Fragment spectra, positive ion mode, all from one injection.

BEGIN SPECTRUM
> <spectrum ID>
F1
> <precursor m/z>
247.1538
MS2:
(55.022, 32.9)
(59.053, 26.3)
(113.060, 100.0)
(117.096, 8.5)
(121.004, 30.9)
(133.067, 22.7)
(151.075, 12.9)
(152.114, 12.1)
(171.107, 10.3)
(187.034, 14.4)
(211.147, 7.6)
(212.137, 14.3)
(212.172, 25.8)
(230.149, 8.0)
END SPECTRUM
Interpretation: No annotation. Retention 0.5 min.

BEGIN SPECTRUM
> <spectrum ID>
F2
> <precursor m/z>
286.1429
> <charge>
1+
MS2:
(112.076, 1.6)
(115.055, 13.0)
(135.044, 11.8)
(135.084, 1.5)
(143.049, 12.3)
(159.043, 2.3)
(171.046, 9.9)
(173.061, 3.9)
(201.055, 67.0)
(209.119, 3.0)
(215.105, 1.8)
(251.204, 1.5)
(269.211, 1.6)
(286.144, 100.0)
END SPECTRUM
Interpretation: [M+H]+, C17H19NO3, O=C(C=CC=Cc1ccc2c(c1)OCO2)N1CCCCC1, Piperine [level 2]. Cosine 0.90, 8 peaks. Retention 0.6 min.
Peak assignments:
115.055 = C9H7+
135.044 = C8H7O2+
143.049 = C10H7O+
159.043 = C10H7O2+
171.046 = C11H7O2+
173.061 = C11H9O2+ (*C=CC=Cc1ccc2c(c1)OCO2)
201.055 = C12H9O3+ (*C(=O)C=CC=Cc1ccc2c(c1)OCO2)
286.144 = precursor

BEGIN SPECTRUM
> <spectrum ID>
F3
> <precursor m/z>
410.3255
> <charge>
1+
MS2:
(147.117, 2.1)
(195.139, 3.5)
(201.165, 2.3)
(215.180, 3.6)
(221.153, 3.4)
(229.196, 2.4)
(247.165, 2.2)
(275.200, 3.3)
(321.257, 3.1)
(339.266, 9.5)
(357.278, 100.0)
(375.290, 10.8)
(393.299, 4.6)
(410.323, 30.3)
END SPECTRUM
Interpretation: [M+NH4]+ of C24H40O4: ChenoDeoxyCholic acid, CC(CCC(=O)O)C1CCC2C3C(O)CC4CC(O)CCC4(C)C3CCC12C, or an isomer much like it. Class: Steroids and steroid derivatives. Estimated probability 0.96. Retention 0.6 min.
Peak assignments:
357.278 = C24H37O2+
375.290 = C24H39O3+
393.299 = C24H41O4+
410.323 = precursor
Chance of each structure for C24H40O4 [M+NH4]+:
Deoxycholic acid, CC(CCC(=O)O)C1CCC2C3CCC4CC(O)CCC4(C)C3CC(O)C12C: 0.30
ChenoDeoxyCholic acid, CC(CCC(=O)O)C1CCC2C3C(O)CC4CC(O)CCC4(C)C3CCC12C: 0.11
Hyodeoxycholic acid, CC(CCC(=O)O)C1CCC2C3CC(O)C4CC(O)CCC4(C)C3CCC12C: 0.09
11beta,12beta-Dihydroxy-5beta-cholan-24-oic Acid, CC(CCC(=O)O)C1CCC2C3CCC4CCCCC4(C)C3C(O)C(O)C12C: 0.05
CC(CCC(=O)O)C1CCC2C3CCC4CC(O)CCC4(C)C3C(O)CC12C: 0.05
none of these: 0.40

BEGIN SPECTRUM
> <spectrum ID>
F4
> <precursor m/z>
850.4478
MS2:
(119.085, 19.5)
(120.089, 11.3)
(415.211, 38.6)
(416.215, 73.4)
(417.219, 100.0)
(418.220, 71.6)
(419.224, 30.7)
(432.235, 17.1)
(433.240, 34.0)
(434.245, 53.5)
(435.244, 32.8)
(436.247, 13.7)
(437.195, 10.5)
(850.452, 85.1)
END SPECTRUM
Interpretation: No confident match or formula. Retention 0.6 min.

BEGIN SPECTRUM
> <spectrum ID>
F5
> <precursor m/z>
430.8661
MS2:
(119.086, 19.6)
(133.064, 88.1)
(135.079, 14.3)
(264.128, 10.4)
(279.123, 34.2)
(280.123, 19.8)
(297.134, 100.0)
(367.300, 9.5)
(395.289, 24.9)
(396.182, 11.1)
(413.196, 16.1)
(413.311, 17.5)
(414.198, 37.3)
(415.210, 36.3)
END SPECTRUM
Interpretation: No confident match or formula. Retention 0.7 min.

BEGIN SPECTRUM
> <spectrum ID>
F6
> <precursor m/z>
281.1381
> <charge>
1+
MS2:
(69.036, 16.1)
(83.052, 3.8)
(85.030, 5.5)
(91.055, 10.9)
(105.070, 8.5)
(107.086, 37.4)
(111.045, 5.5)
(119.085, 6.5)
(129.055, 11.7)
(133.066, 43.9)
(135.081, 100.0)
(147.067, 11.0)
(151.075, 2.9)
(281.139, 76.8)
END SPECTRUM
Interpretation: Composition C15H21O5+; not identified further. Estimated probability 0.99. Retention 0.7 min.
Peak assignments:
91.055 = C7H7+
105.070 = C8H9+
107.086 = C8H11+
111.045 = C6H7O2+
119.085 = C9H11+
129.055 = C6H9O3+
133.066 = C9H9O+
135.081 = C9H11O+
147.067 = C6H11O4+
281.139 = precursor

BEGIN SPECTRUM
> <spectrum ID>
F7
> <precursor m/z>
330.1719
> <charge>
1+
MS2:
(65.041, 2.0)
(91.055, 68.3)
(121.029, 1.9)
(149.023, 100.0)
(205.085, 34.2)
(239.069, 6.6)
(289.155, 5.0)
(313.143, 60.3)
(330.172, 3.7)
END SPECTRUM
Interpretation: [M+NH4]+ of C19H20O4: Benzyl butyl phthalate, CCCCOC(=O)c1ccccc1C(=O)OCc1ccccc1, or an isomer much like it. Class: Benzene and substituted derivatives. Estimated probability 0.99. Retention 1.0 min.
Peak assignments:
91.055 = C7H7+
149.023 = C8H5O3+
205.085 = C12H13O3+
313.143 = C19H21O4+
330.172 = precursor
Chance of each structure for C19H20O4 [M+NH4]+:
Benzyl butyl phthalate, CCCCOC(=O)c1ccccc1C(=O)OCc1ccccc1: 0.99
none of these: 0.01

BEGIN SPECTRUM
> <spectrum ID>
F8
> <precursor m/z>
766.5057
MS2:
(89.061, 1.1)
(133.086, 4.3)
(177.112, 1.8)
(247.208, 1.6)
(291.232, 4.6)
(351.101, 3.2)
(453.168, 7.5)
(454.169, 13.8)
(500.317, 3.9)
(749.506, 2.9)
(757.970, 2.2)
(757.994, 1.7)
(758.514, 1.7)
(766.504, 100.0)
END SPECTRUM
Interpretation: Unknown. Retention 1.1 min.

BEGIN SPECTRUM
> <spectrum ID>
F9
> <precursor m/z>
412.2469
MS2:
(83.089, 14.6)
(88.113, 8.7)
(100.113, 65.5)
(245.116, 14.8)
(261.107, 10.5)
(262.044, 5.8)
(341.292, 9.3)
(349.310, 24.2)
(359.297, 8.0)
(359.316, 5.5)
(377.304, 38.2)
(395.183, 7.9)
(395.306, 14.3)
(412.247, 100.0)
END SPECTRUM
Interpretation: Unknown. Retention 1.1 min.

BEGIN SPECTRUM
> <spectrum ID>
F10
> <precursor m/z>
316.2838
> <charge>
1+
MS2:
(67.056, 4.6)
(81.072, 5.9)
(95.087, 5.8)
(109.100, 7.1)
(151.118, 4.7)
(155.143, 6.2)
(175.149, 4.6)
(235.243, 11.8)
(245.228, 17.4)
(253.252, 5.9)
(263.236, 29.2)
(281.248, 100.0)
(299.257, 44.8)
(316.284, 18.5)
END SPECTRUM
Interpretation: C18H38NO3+; most likely C18H34O3 as [M+NH4]+. No structure assigned. Class: Fatty Acyls. Estimated probability 0.97. Retention 1.1 min.
Peak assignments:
109.100 = C8H13+
155.143 = C10H19O+
235.243 = C17H31+
245.228 = C18H29+
253.252 = C17H33O+
263.236 = C18H31O+
281.248 = C18H33O2+
299.257 = C18H35O3+
316.284 = precursor
Chance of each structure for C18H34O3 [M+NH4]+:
10-Oxooctadecanoic acid, CCCCCCCCC(=O)CCCCCCCCC(=O)O: 0.19
FA 18:1+1O, CCCCCCCCC1OC1CCCCCCCC(=O)O: 0.13
9-Oxooctadecanoic acid, CCCCCCCCCC(=O)CCCCCCCC(=O)O: 0.10
8-oxo-octadecanoic acid, CCCCCCCCCCC(=O)CCCCCCC(=O)O: 0.03
12-Oxooctadecanoic acid, CCCCCCC(=O)CCCCCCCCCCC(=O)O: 0.03
none of these: 0.52

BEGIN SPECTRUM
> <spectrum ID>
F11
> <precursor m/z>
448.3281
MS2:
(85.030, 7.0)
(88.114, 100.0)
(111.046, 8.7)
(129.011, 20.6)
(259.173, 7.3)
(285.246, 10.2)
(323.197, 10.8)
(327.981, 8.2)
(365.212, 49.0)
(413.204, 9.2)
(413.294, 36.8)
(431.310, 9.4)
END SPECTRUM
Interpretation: Not annotated. Retention 1.1 min.

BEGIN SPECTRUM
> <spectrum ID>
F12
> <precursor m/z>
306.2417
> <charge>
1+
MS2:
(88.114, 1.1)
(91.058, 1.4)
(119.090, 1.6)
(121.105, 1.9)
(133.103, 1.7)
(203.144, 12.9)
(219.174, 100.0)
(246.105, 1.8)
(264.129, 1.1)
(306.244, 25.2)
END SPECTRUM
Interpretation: Composition C19H32NO2+; not identified further. Class: Benzene and substituted derivatives. Estimated probability 0.99. Retention 1.2 min.
Peak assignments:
203.144 = C14H19O+
219.174 = C15H23O+
306.244 = precursor

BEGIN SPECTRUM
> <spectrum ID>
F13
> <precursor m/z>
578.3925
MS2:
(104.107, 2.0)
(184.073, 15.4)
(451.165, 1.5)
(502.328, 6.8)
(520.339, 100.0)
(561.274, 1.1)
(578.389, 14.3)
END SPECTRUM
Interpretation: Unknown. Retention 1.2 min.

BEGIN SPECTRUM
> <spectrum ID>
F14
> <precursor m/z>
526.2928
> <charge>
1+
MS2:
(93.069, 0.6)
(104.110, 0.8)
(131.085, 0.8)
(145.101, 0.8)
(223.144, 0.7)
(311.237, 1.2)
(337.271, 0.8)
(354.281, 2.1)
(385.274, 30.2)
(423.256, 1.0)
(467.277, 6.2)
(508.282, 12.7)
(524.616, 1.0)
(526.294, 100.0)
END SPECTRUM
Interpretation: LPE 22:6, C27H44NO7P, [M+H]+; lysophosphatidylethanolamine by its class-specific fragments. Double-bond position and branching are not determined. Retention 1.3 min.
Peak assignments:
354.281 = C24H36NO+
385.274 = C25H37O3+
467.277 = C25H42NO5P+•
508.282 = C27H43NO6P+
526.294 = precursor

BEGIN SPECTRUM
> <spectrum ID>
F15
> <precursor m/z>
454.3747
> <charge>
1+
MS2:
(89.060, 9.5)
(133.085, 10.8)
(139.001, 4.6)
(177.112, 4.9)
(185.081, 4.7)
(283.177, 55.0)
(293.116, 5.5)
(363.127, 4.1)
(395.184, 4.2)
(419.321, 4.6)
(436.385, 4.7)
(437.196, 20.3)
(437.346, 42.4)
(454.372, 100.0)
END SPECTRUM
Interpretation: C23H52NO7+; most likely C23H48O7 as [M+NH4]+. No structure assigned. Class: Organooxygen compounds. Estimated probability 0.90. Retention 1.3 min.
Peak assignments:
89.060 = C4H9O2+
177.112 = C8H17O4+
185.081 = C9H13O4+
283.177 = C12H27O7+
437.346 = C23H49O7+
454.372 = precursor
Chance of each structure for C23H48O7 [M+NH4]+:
CCCCCCCCCCCOCCOCCOCCOCCOCCOCCO: 0.39
CCCCCCCCCC(C)OCCOCCOCCOCCOCCOCCO (in silico): 0.03
none of these: 0.58

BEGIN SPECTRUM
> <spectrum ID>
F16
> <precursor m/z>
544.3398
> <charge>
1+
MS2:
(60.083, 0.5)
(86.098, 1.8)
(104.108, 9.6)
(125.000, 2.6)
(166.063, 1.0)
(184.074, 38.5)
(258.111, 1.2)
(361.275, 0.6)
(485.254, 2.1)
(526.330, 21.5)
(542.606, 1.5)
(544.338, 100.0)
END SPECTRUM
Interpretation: Level 3: LPC 20:4 | C28H50NO7P | [M+H]+. Retention 1.3 min.
Peak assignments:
104.108 = C5H14NO+
125.000 = C2H6O4P+
184.074 = C5H15NO4P+
526.330 = C28H49NO6P+
544.338 = precursor

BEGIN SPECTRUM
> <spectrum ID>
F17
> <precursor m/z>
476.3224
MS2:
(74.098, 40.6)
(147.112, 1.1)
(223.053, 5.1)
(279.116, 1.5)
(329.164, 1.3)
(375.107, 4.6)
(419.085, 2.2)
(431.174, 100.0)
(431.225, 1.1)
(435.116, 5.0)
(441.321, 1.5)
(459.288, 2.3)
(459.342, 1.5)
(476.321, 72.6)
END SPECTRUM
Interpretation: No annotation. Retention 1.4 min.

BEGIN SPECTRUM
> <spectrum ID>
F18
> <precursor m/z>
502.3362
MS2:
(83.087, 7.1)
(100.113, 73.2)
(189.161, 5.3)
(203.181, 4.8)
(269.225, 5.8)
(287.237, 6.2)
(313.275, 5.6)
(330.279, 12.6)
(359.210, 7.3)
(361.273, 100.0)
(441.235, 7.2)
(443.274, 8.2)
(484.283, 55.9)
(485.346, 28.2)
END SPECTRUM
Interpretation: Unknown. Retention 1.4 min.

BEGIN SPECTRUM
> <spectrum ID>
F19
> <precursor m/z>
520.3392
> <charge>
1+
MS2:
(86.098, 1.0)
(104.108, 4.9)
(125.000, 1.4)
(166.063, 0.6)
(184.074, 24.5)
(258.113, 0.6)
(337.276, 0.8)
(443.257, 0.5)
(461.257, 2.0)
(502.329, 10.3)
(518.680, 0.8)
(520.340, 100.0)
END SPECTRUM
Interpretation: Lipid: LPC 18:2 (C26H50NO7P, [M+H]+). The chain is known only by its carbons and double bonds. Retention 1.4 min.
Peak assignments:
104.108 = C5H14NO+
125.000 = C2H6O4P+
184.074 = C5H15NO4P+
502.329 = C26H49NO6P+
520.340 = precursor

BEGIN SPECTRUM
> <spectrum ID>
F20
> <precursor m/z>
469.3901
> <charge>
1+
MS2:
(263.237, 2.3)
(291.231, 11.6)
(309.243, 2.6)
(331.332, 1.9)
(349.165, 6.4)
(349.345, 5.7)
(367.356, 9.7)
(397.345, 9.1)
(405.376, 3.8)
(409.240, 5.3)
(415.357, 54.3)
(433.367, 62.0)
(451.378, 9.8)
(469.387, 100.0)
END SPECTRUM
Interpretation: C28H53O5+; most likely C28H52O5 as [M+H]+. No structure assigned. Estimated probability 0.87. Retention 1.5 min.
Peak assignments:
309.243 = C19H33O3+
349.345 = C24H45O+
367.356 = C24H47O2+
397.345 = C28H45O+
405.376 = C27H49O2+
415.357 = C28H47O2+
433.367 = C28H49O3+
451.378 = C28H51O4+
469.387 = precursor

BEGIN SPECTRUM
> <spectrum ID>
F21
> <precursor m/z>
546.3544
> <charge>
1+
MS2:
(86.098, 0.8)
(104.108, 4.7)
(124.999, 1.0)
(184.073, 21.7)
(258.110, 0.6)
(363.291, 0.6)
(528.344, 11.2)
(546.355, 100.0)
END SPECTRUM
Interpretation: [M+H]+ of LPC 20:3, C28H52NO7P (rule-based lipid annotation). The chain is known only by its carbons and double bonds. Retention 1.6 min.
Peak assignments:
124.999 = C2H6O4P+
184.073 = C5H15NO4P+
528.344 = C28H51NO6P+
546.355 = precursor

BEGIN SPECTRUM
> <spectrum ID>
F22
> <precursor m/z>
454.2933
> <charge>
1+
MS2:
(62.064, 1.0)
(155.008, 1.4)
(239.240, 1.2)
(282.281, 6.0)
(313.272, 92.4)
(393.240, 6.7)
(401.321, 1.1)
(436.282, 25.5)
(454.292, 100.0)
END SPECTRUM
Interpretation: [M+H]+ of LPE 16:0, C21H44NO7P (rule-based lipid annotation). The spectrum gives chain length, not branching or attachment site. Retention 1.6 min.
Peak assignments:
282.281 = C18H36NO+
313.272 = C19H37O3+
393.240 = C19H38O6P+
436.282 = C21H43NO6P+
454.292 = precursor

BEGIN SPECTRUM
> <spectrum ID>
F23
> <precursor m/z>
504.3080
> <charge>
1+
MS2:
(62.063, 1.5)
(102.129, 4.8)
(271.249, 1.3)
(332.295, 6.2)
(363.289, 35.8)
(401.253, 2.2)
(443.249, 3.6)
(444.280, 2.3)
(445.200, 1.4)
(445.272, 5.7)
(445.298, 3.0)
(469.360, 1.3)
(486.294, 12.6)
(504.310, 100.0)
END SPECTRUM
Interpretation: lysophosphatidylethanolamine; LPE 20:3; C25H46NO7P; [M+H]+. The chain is known only by its carbons and double bonds. Retention 1.6 min.
Peak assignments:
332.295 = C22H38NO+
363.289 = C23H39O3+
445.272 = C23H42O6P+
504.310 = precursor

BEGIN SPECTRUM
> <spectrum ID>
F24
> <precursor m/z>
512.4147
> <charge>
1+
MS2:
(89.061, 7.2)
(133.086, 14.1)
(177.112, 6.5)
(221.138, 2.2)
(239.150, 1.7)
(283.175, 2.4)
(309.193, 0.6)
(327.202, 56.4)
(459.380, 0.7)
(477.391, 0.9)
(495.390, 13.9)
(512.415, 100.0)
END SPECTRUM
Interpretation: C26H58NO8+; most likely C26H54O8 as [M+NH4]+. No structure assigned. Class: Organooxygen compounds. Estimated probability 0.97. Retention 1.6 min.
Peak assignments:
133.086 = C6H13O3+
177.112 = C8H17O4+
283.175 = C12H27O7+
327.202 = C14H31O8+
495.390 = C26H55O8+
512.415 = precursor
Chance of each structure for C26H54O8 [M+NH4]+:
Dodecylheptaglycol, CCCCCCCCCCCCOCCOCCOCCOCCOCCOCCOCCO: 0.18
CCCCCCCCCCC(C)OCCOCCOCCOCCOCCOCCOCCO (in silico): 0.07
CCCCCCCC(CCCC)OCCOCCOCCOCCOCCOCCOCCO: 0.06
none of these: 0.69

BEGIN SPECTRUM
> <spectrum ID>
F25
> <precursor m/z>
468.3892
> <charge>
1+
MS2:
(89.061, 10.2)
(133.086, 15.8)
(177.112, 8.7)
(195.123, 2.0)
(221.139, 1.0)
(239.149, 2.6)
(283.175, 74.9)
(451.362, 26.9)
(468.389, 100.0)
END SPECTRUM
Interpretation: C24H54NO7+; most likely C24H50O7 as [M+NH4]+. No structure assigned. Class: Organooxygen compounds. Estimated probability 0.98. Retention 1.6 min.
Peak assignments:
283.175 = C12H27O7+
451.362 = C24H51O7+
468.389 = precursor
Chance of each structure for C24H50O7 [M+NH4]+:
Hexaethylene glycol monododecyl ether, CCCCCCCCCCCCOCCOCCOCCOCCOCCOCCO: 0.45
CCCCCCCCCCC(C)OCCOCCOCCOCCOCCOCCO (in silico): 0.04
CCCCCCCC(CCCC)OCCOCCOCCOCCOCCOCCO: 0.03
none of these: 0.48

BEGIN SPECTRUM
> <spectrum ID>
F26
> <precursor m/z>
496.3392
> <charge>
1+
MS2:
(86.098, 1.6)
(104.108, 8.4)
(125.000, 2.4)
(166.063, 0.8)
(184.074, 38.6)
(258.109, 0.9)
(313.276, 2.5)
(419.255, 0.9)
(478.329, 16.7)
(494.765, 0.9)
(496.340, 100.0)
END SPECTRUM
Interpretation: [M+H]+ of LPC 16:0, C24H50NO7P (rule-based lipid annotation). Retention 1.7 min.
Peak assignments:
104.108 = C5H14NO+
125.000 = C2H6O4P+
184.074 = C5H15NO4P+
313.276 = C19H37O3+
478.329 = C24H49NO6P+
496.340 = precursor

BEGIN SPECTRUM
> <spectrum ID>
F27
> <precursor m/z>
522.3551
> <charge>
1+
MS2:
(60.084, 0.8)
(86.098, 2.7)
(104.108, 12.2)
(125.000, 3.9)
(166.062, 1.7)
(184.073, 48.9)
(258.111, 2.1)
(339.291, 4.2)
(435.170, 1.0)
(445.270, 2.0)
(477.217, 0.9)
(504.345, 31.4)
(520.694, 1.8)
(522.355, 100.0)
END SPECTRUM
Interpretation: LPC 18:1, C26H52NO7P, [M+H]+; lysophosphatidylcholine by its class-specific fragments. The chain is known only by its carbons and double bonds. Retention 1.7 min.
Peak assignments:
104.108 = C5H14NO+
125.000 = C2H6O4P+
184.073 = C5H15NO4P+
258.111 = C8H21NO6P+
339.291 = C21H39O3+
445.270 = C23H42O6P+
504.345 = C26H51NO6P+
522.355 = precursor

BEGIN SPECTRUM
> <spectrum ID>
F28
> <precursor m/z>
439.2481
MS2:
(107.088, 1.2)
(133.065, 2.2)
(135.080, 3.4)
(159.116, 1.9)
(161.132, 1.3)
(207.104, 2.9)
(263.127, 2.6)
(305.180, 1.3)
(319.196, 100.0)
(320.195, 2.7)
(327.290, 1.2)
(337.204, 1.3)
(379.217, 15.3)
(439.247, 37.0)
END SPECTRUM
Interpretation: No annotation. Retention 1.8 min.

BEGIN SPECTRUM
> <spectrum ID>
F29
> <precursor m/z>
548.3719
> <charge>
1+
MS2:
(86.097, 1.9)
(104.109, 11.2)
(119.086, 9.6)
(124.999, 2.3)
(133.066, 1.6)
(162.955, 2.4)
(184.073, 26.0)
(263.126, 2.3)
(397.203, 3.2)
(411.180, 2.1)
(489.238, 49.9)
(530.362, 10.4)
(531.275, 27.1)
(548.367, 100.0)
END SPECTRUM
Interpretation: Fragments are those of a lysophosphatidylcholine. Mass fits LPC 20:2, C28H54NO7P, as [M+H]+. Double-bond position and branching are not determined. Retention 1.8 min.
Peak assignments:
119.086 = C9H11+
124.999 = C2H6O4P+
184.073 = C5H15NO4P+
530.362 = C28H53NO6P+
548.367 = precursor

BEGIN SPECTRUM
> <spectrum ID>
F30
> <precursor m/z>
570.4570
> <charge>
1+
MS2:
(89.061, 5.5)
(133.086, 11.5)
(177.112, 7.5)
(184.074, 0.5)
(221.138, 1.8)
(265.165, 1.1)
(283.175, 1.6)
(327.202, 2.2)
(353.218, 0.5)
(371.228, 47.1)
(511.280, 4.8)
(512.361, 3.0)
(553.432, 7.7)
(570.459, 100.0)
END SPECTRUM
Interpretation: C29H64NO9+; most likely C29H60O9 as [M+NH4]+. No structure assigned. Class: Organooxygen compounds. Estimated probability 0.96. Retention 1.8 min.
Peak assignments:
89.061 = C4H9O2+
133.086 = C6H13O3+
177.112 = C8H17O4+
327.202 = C14H31O8+
371.228 = C16H35O9+
553.432 = C29H61O9+
570.459 = precursor
Chance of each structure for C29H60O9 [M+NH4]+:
CCCCCCCCCCCC(C)OCCOCCOCCOCCOCCOCCOCCOCCO: 0.23
CCCCCCCCCCCCCOCCOCCOCCOCCOCCOCCOCCOCCO: 0.06
CCCCCCC(CCCCCC)OCCOCCOCCOCCOCCOCCOCCOCCO (in silico): 0.03
none of these: 0.68

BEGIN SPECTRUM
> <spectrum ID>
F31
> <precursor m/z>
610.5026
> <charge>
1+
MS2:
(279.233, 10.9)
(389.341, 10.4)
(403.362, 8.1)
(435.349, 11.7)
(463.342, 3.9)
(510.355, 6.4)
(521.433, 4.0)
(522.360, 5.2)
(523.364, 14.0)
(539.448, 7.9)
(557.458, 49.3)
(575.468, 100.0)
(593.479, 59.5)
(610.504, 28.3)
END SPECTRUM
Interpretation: C36H68NO6+; most likely C36H64O6 as [M+NH4]+. No structure assigned. Estimated probability 0.97. Retention 1.8 min.
Peak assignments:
279.233 = C18H31O2+
389.341 = C26H45O2+
435.349 = C27H47O4+
539.448 = C36H59O3+
557.458 = C36H61O4+
575.468 = C36H63O5+
593.479 = C36H65O6+
610.504 = precursor

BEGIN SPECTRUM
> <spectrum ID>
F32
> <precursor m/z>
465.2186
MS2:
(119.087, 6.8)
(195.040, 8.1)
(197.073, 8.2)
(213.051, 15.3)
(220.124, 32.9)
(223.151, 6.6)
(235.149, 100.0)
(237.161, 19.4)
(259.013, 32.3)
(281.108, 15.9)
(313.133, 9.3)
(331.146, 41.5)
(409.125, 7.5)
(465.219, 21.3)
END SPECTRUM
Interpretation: Unassigned. Retention 1.9 min.

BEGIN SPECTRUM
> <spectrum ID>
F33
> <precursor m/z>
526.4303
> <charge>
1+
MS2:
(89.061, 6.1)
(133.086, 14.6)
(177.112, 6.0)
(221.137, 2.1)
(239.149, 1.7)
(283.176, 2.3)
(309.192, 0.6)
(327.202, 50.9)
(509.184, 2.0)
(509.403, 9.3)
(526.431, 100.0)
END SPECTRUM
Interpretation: C27H60NO8+; most likely C27H56O8 as [M+NH4]+. No structure assigned. Estimated probability 0.92. Retention 1.9 min.
Peak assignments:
283.176 = C12H27O7+
327.202 = C14H31O8+
509.403 = C27H57O8+
526.431 = precursor

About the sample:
Sample origin: Homo sapiens
Clinical group: scleroderma, high risk, borderline pulmonary pressures
Method: reversed-phase LC-MS, positive mode, QTOF
Material: plasma
Treatment: peak exercise
Data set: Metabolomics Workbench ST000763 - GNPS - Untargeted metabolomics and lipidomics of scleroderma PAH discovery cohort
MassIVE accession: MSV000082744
